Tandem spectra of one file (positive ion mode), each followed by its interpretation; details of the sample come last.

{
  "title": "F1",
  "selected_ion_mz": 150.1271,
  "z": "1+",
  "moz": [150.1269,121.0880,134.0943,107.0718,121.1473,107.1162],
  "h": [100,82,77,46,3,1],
  "ion": ["C10H16N+ precursor","C8H11N+•","","C7H9N+•","",""]
}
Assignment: The ion is C10H16N+. Confidence 1.00. Elutes at 18.4 min.

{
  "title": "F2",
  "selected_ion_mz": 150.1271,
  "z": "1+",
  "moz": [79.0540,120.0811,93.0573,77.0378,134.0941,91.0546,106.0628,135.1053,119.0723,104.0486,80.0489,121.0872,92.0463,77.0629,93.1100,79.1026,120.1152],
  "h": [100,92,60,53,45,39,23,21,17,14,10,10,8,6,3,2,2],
  "ion": ["C6H7+ (C4H9N lost)","C8H10N+ (C2H6 lost)","C6H7N+•","C6H5+ (C4H11N lost)","","C7H7+ (C3H9N lost)","","","","","C5H6N+ (C5H10 lost)","","","","","",""]
}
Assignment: The ion is C10H16N+. Confidence 1.00. Elutes at 18.4 min.

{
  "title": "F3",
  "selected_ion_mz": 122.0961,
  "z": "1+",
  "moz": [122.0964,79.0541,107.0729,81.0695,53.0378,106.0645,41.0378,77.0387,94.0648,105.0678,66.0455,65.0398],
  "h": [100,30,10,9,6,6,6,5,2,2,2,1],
  "ion": ["C8H12N+ precursor","C6H7+ (C2H5N lost)","C7H9N+•","C6H9+ (C2H3N lost)","C4H5+ (C4H7N lost)","C7H8N+ (CH4 lost)","C3H5+ (C5H7N lost)","C6H5+ (C2H7N lost)","C6H8N+ (C2H4 lost)","","",""]
}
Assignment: The ion is C8H12N+. Class: Pyridines and derivatives. Confidence 1.00. Elutes at 18.4 min.

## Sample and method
Species: Aspergillus section Flavi
Mass spectrometer: Agilent Quadrupole Time-of-Flight LC/MS
Preparation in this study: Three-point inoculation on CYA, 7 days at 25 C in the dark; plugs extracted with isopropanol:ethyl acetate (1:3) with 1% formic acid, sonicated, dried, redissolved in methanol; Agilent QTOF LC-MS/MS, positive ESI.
Material: agar culture plugs
Extract: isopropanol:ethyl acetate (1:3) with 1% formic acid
Time: 7 days
Medium: Czapek yeast agar (CYA)
Dataset: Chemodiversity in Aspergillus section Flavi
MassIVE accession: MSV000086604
